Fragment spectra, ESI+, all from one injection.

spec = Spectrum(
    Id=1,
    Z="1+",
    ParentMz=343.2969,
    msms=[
    (81.0704, 0.03),
    (95.0163, 0.12),
    (95.0859, 0.04),
    (109.1014, 0.03),
    (118.0321, 0.04),
    (240.2321, 1.00, "C15H30NO+"),
    (287.2038, 0.02),
    (325.2556, 0.23)
]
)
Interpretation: Ion formula C19H39N2O3+; adduct and structure open. (p = 1.00). Retention 14.5 min.

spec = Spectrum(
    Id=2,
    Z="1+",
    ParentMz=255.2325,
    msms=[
    (57.0707, 0.50, "C4H9+"),
    (69.0705, 0.30, "C5H9+"),
    (71.0862, 0.50, "C5H11+"),
    (81.0705, 0.36, "C6H9+"),
    (83.0861, 0.58, "C6H11+"),
    (85.1017, 0.35, "C6H13+"),
    (93.0703, 0.10, "C7H9+"),
    (95.0860, 0.42, "C7H11+"),
    (97.0652, 0.24, "C6H9O+"),
    (97.1016, 0.53, "C7H13+"),
    (107.0857, 0.19, "C8H11+"),
    (109.1014, 0.28, "C8H13+"),
    (111.0806, 0.22, "C7H11O+"),
    (111.1170, 0.24, "C8H15+"),
    (115.0756, 0.12, "C6H11O2+"),
    (121.1013, 0.38, "C9H13+"),
    (123.1170, 0.24, "C9H15+"),
    (125.0962, 0.33, "C8H13O+"),
    (129.0911, 0.13, "C7H13O2+"),
    (135.1168, 0.61, "C10H15+"),
    (137.1324, 0.18, "C10H17+"),
    (139.1117, 0.42, "C9H15O+"),
    (143.1066, 0.10, "C8H15O2+"),
    (149.1324, 0.63),
    (153.1273, 0.31, "C10H17O+"),
    (163.1480, 0.45),
    (167.1429, 0.27, "C11H19O+"),
    (177.1637, 0.14, "C13H21+"),
    (181.1585, 0.18, "C12H21O+"),
    (195.1379, 0.31),
    (209.1171, 0.23),
    (214.2526, 0.13),
    (219.2106, 1.00, "C16H27+"),
    (237.1121, 0.13),
    (237.1847, 0.08),
    (237.2212, 0.54, "C16H29O+")
]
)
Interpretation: Ion formula C16H31O2+; adduct and structure open. (p = 1.00). Retention 14.6 min.

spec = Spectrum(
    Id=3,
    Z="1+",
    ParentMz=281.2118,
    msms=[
    (69.0705, 0.02, "C5H9+"),
    (81.0704, 0.02, "C6H9+"),
    (85.0653, 0.04, "C5H9O+"),
    (93.0703, 0.03, "C7H9+"),
    (95.0859, 0.04, "C7H11+"),
    (97.0652, 0.02, "C6H9O+"),
    (98.9845, 0.01),
    (107.0858, 0.05, "C8H11+"),
    (109.0651, 0.03, "C7H9O+"),
    (109.1013, 0.03, "C8H13+"),
    (119.0857, 0.03, "C9H11+"),
    (121.1013, 0.04, "C9H13+"),
    (123.0806, 0.02, "C8H11O+"),
    (123.1169, 0.02, "C9H15+"),
    (133.1012, 0.02, "C10H13+"),
    (135.1168, 0.03, "C10H15+"),
    (147.1167, 0.02, "C11H15+"),
    (151.1117, 0.01, "C10H15O+"),
    (203.1430, 0.02, "C14H19O+"),
    (205.1222, 0.12),
    (215.0495, 0.11),
    (216.9505, 0.03),
    (219.1378, 0.03, "C14H19O2+"),
    (221.1534, 0.02, "C14H21O2+"),
    (221.1900, 0.03, "C15H25O+"),
    (223.1327, 0.05, "C13H19O3+"),
    (234.9517, 0.02),
    (234.9610, 0.04),
    (243.9000, 0.02),
    (245.1535, 0.03),
    (257.9674, 0.05),
    (257.9767, 0.02),
    (263.1640, 0.23),
    (263.2004, 0.27, "C17H27O2+"),
    (271.8944, 0.02),
    (281.2109, 1.00, "precursor")
]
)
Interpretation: Ion formula C17H29O3+; adduct and structure open. (p = 0.96). Retention 14.7 min.

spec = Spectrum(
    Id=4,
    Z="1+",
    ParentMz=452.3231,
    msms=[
    (57.0706, 0.04),
    (71.0862, 0.05, "C5H11+"),
    (81.0705, 0.03),
    (83.0862, 0.03),
    (85.0289, 0.06, "C4H5O2+"),
    (85.1016, 0.04),
    (95.0860, 0.04, "C7H11+"),
    (115.0757, 0.03),
    (121.1016, 0.02),
    (123.1170, 0.03),
    (125.0961, 0.03),
    (127.0391, 0.03),
    (129.0912, 0.07, "C7H13O2+"),
    (135.1167, 0.03),
    (137.1325, 0.04),
    (139.1117, 0.07, "C9H15O+"),
    (143.1066, 0.06, "C8H15O2+"),
    (145.0494, 0.04, "C6H9O4+"),
    (149.1325, 0.07, "C11H17+"),
    (153.1273, 0.06, "C10H17O+"),
    (157.1222, 0.06, "C9H17O2+"),
    (163.1479, 0.05, "C12H19+"),
    (167.1431, 0.04),
    (171.1379, 0.06, "C10H19O2+"),
    (172.0251, 0.02),
    (181.1588, 0.04),
    (185.1535, 0.06, "C11H21O2+"),
    (199.1695, 0.03),
    (213.1845, 0.03),
    (219.2106, 0.43, "C16H27+"),
    (237.2212, 0.75, "C16H29O+"),
    (255.2317, 1.00, "C16H31O2+"),
    (311.2586, 0.03),
    (313.1996, 0.02),
    (347.9984, 0.02),
    (391.1938, 0.03)
]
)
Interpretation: Likely formula C22H42O8 ([M+NH4]+, ion C22H46NO8+). Class: Fatty Acyls. (p = 0.98). Retention 14.7 min.

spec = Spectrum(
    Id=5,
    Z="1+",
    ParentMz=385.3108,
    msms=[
    (69.0705, 0.04, "C5H9+"),
    (81.0704, 0.06, "C6H9+"),
    (83.0860, 0.04, "C6H11+"),
    (95.0859, 0.10, "C7H11+"),
    (97.1015, 0.04, "C7H13+"),
    (105.0701, 0.03, "C8H9+"),
    (109.1013, 0.07, "C8H13+"),
    (119.0856, 0.04, "C9H11+"),
    (121.1013, 0.05, "C9H13+"),
    (123.1169, 0.05, "C9H15+"),
    (131.0855, 0.03, "C10H11+"),
    (133.1010, 0.05, "C10H13+"),
    (135.1167, 0.03, "C10H15+"),
    (143.0854, 0.03, "C11H11+"),
    (145.1011, 0.06, "C11H13+"),
    (147.1167, 0.05, "C11H15+"),
    (149.1323, 0.04, "C11H17+"),
    (157.1010, 0.04, "C12H13+"),
    (159.1166, 0.06, "C12H15+"),
    (161.0960, 0.04, "C11H13O+"),
    (161.1323, 0.04, "C12H17+"),
    (163.1478, 0.03, "C12H19+"),
    (171.1166, 0.03, "C13H15+"),
    (173.0960, 0.04, "C12H13O+"),
    (173.1323, 0.03, "C13H17+"),
    (185.1322, 0.03, "C14H17+"),
    (187.1478, 0.05, "C14H19+"),
    (201.1635, 0.03, "C15H21+"),
    (213.1638, 0.03, "C16H21+"),
    (247.0393, 0.05),
    (311.2729, 0.08, "C23H35+"),
    (325.2884, 0.03, "C24H37+"),
    (339.3043, 0.03, "C25H39+"),
    (349.2888, 0.04, "C26H37+"),
    (367.2991, 0.19, "C26H39O+"),
    (385.3096, 1.00, "precursor")
]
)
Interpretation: Ion formula C26H41O2+; adduct and structure open. (p = 1.00). Retention 14.8 min.

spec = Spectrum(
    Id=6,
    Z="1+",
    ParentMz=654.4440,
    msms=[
    (57.0706, 0.16, "C4H9+"),
    (69.0705, 0.16, "C5H9+"),
    (71.0861, 0.13, "C5H11+"),
    (81.0705, 0.11, "C6H9+"),
    (83.0860, 0.38, "C6H11+"),
    (85.0289, 0.51, "C4H5O2+"),
    (85.1017, 0.08, "C6H13+"),
    (91.0392, 0.05, "C3H7O3+"),
    (95.0858, 0.24, "C7H11+"),
    (97.0287, 0.09, "C5H5O2+"),
    (97.1015, 0.40, "C7H13+"),
    (109.1014, 0.14, "C8H13+"),
    (111.1170, 0.47, "C8H15+"),
    (123.1169, 0.12, "C9H15+"),
    (125.1325, 0.24, "C9H17+"),
    (127.0390, 0.39, "C6H7O3+"),
    (127.0415, 0.06),
    (137.1325, 0.11, "C10H17+"),
    (139.1480, 0.11, "C10H19+"),
    (145.0494, 1.00, "C6H9O4+"),
    (151.1479, 0.07, "C11H19+"),
    (163.0600, 0.84, "C6H11O5+"),
    (179.1794, 0.05, "C13H23+"),
    (216.2199, 0.06),
    (216.2248, 0.08),
    (216.2292, 0.13),
    (216.2336, 0.11, "C13H30NO+"),
    (216.2380, 0.09),
    (277.2883, 0.05, "C20H37+"),
    (304.3653, 0.07),
    (325.1128, 0.10, "C12H21O10+"),
    (407.4810, 0.06),
    (459.5085, 0.05),
    (492.9570, 0.05),
    (494.8559, 0.05),
    (617.9291, 0.05)
]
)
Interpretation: Likely formula C32H60O12 ([M+NH4]+, ion C32H64NO12+). (p = 0.97). Retention 14.8 min.

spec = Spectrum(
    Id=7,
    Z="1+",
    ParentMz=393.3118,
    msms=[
    (231.2104, 0.01),
    (266.2476, 0.13, "C17H32NO+"),
    (357.2896, 0.04, "C23H37N2O+"),
    (375.3001, 0.64, "C23H39N2O2+"),
    (393.3106, 1.00, "precursor")
]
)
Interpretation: Ion formula C23H41N2O3+; adduct and structure open. (p = 0.99). Retention 14.8 min.

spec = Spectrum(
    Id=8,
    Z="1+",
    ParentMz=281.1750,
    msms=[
    (67.0549, 0.02),
    (71.0498, 0.04, "C4H7O+"),
    (81.0704, 0.02),
    (85.0653, 0.05, "C5H9O+"),
    (95.0859, 0.03),
    (98.9845, 0.03),
    (101.0600, 0.03),
    (109.1014, 0.02),
    (111.0442, 0.03),
    (121.1013, 0.02),
    (129.0546, 0.03, "C6H9O3+"),
    (133.1010, 0.02),
    (135.1168, 0.03),
    (147.0648, 0.02),
    (153.1274, 0.02),
    (165.0909, 0.08, "C10H13O2+"),
    (179.1064, 0.03),
    (197.1173, 0.03),
    (199.1479, 0.03),
    (203.1429, 0.04, "C14H19O+"),
    (216.9507, 0.02),
    (219.1377, 0.10, "C14H19O2+"),
    (221.1534, 0.06, "C14H21O2+"),
    (235.1692, 0.02),
    (245.1534, 0.09, "C16H21O2+"),
    (257.9673, 0.04),
    (263.1640, 0.87, "C16H23O3+"),
    (263.2001, 0.04),
    (281.1745, 1.00, "precursor")
]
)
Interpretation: Likely formula C16H24O4 ([M+H]+, ion C16H25O4+). (p = 0.85). Retention 14.9 min.
Possible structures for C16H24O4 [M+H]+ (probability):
  0.46 CC1CCCC=CC2CC(O)CC2C(O)C=CC(=O)O1
  0.54 not listed

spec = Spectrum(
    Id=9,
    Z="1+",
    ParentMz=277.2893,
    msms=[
    (55.0550, 0.04, "C4H7+"),
    (57.0706, 0.11, "C4H9+"),
    (67.0549, 0.08, "C5H7+"),
    (69.0705, 0.17, "C5H9+"),
    (71.0862, 0.12, "C5H11+"),
    (81.0705, 0.47, "C6H9+"),
    (83.0861, 0.30, "C6H11+"),
    (85.1017, 0.07, "C6H13+"),
    (93.0703, 0.03),
    (95.0859, 1.00, "C7H11+"),
    (97.1015, 0.26, "C7H13+"),
    (107.0858, 0.03),
    (109.1014, 0.90, "C8H13+"),
    (111.1170, 0.18, "C8H15+"),
    (121.1014, 0.05, "C9H13+"),
    (123.1169, 0.71, "C9H15+"),
    (125.1326, 0.07, "C9H17+"),
    (133.1013, 0.02),
    (135.1169, 0.07, "C10H15+"),
    (137.0595, 0.04),
    (137.1324, 0.42, "C10H17+"),
    (149.1324, 0.05, "C11H17+"),
    (151.1480, 0.26, "C11H19+"),
    (163.1480, 0.02),
    (165.1637, 0.09, "C12H21+"),
    (179.1793, 0.06, "C13H23+"),
    (193.1951, 0.07, "C14H25+"),
    (207.2106, 0.07, "C15H27+"),
    (213.9224, 0.32),
    (221.2262, 0.04, "C16H29+"),
    (231.1743, 0.02),
    (231.9331, 0.10),
    (236.9384, 0.15),
    (254.9489, 0.03),
    (259.2054, 0.04),
    (277.2888, 0.93, "precursor")
]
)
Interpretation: Ion formula C20H37+; adduct and structure open. (p = 1.00). Retention 14.9 min.
Possible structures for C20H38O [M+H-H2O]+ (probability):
  0.07 3,11,15-trimethyl-7-methylidenehexadec-2-en-1-ol, C=C(CCCC(C)=CCO)CCCC(C)CCCC(C)C
  0.04 3,7,11,15-tetramethylhexadec-1-yn-3-ol, C#CC(C)(O)CCCC(C)CCCC(C)CCCC(C)C
  0.04 2,6,11,15-tetramethylhexadeca-2,6-dien-8-ol, CC(C)=CCCC(C)=CC(O)CCC(C)CCCC(C)C
  0.85 not listed

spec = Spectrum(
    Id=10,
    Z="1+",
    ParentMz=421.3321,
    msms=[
    (57.0706, 0.12, "C4H9+"),
    (69.0705, 0.17, "C5H9+"),
    (71.0861, 0.11, "C5H11+"),
    (81.0705, 0.24, "C6H9+"),
    (83.0860, 0.24, "C6H11+"),
    (95.0859, 0.42, "C7H11+"),
    (97.1015, 0.19, "C7H13+"),
    (107.0858, 0.11, "C8H11+"),
    (109.1014, 0.31, "C8H13+"),
    (111.1170, 0.15, "C8H15+"),
    (119.0856, 0.10, "C9H11+"),
    (121.1012, 0.19, "C9H13+"),
    (123.1169, 0.29, "C9H15+"),
    (129.0546, 0.13, "C6H9O3+"),
    (133.1011, 0.15, "C10H13+"),
    (135.1168, 0.21, "C10H15+"),
    (137.1325, 0.17, "C10H17+"),
    (147.1167, 0.14, "C11H15+"),
    (149.1324, 0.20, "C11H17+"),
    (159.1167, 0.14, "C12H15+"),
    (161.1322, 0.12, "C12H17+"),
    (163.1478, 0.19, "C12H19+"),
    (172.9931, 0.12),
    (173.1324, 0.10, "C13H17+"),
    (177.1635, 0.14, "C13H21+"),
    (187.1479, 0.11, "C14H19+"),
    (216.7904, 0.42),
    (287.2732, 0.21, "C21H35+"),
    (299.2732, 0.12, "C22H35+"),
    (301.2887, 0.21, "C22H37+"),
    (329.2835, 0.12, "C23H37O+"),
    (343.2991, 0.11, "C24H39O+"),
    (367.2993, 0.10, "C26H39O+"),
    (385.3099, 0.31, "C26H41O2+"),
    (403.3205, 0.55, "C26H43O3+"),
    (421.3304, 1.00, "precursor")
]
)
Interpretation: Ion formula C26H45O4+; adduct and structure open. (p = 0.98). Retention 14.9 min.

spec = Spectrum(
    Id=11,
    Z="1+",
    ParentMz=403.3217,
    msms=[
    (69.0705, 0.09, "C5H9+"),
    (81.0704, 0.18, "C6H9+"),
    (83.0860, 0.08, "C6H11+"),
    (95.0859, 0.22, "C7H11+"),
    (97.1014, 0.10, "C7H13+"),
    (107.0857, 0.13, "C8H11+"),
    (109.1014, 0.16, "C8H13+"),
    (119.0855, 0.09, "C9H11+"),
    (121.1012, 0.11, "C9H13+"),
    (123.1169, 0.14, "C9H15+"),
    (135.1167, 0.16, "C10H15+"),
    (137.1324, 0.07, "C10H17+"),
    (145.1011, 0.08, "C11H13+"),
    (147.1165, 0.09, "C11H15+"),
    (149.1322, 0.12, "C11H17+"),
    (159.1167, 0.09, "C12H15+"),
    (161.1322, 0.08, "C12H17+"),
    (163.1478, 0.09, "C12H19+"),
    (172.9931, 0.07),
    (173.1323, 0.11, "C13H17+"),
    (175.1479, 0.11, "C13H19+"),
    (215.1310, 0.31),
    (215.1376, 0.30),
    (299.2734, 0.23, "C22H35+"),
    (307.2052, 0.08),
    (313.2886, 0.07, "C23H37+"),
    (329.2832, 0.07, "C23H37O+"),
    (335.2001, 0.18),
    (339.2321, 0.07),
    (343.2990, 0.10, "C24H39O+"),
    (353.2109, 0.25),
    (367.2261, 0.15),
    (367.2992, 0.15, "C26H39O+"),
    (385.2364, 0.16),
    (385.3099, 0.38, "C26H41O2+"),
    (403.3202, 1.00, "precursor")
]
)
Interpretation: Ion formula C26H43O3+; adduct and structure open. (p = 0.99). Retention 14.9 min.

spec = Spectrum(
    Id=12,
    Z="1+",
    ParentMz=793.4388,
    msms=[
    (69.0342, 0.05, "C4H5O+"),
    (79.0548, 0.03),
    (95.0495, 0.08, "C6H7O+"),
    (97.0652, 1.00, "C6H9O+"),
    (113.0599, 0.16, "C6H9O2+"),
    (131.0703, 0.18, "C6H11O3+"),
    (147.0651, 0.05, "C6H11O4+"),
    (217.8694, 0.06),
    (217.8754, 0.04),
    (353.2109, 0.03),
    (367.2265, 0.03),
    (385.2372, 0.08, "C24H33O4+"),
    (403.2479, 0.07, "C24H35O5+")
]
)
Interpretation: Ion formula probably C42H65O14+. Class: Steroids and steroid derivatives. (p = 0.88). Retention 14.9 min.
Possible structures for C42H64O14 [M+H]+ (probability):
  0.11 CC1OC(OC2C(O)CC(OC3C(O)CC(OC4CCC5(C)C(CCC6C5CCC5(C)C(c7ccc(=O)oc7)C(O)CC65O)C4)OC3C)OC2C)CC(O)C1O (in silico)
  0.89 not listed

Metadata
Organism or sample type: Euploea core
Instrument: Q Exactive
Study design: Untargeted metabolomics of a gut segment (midgut, MG1) from the butterfly Euploea core.
Dataset: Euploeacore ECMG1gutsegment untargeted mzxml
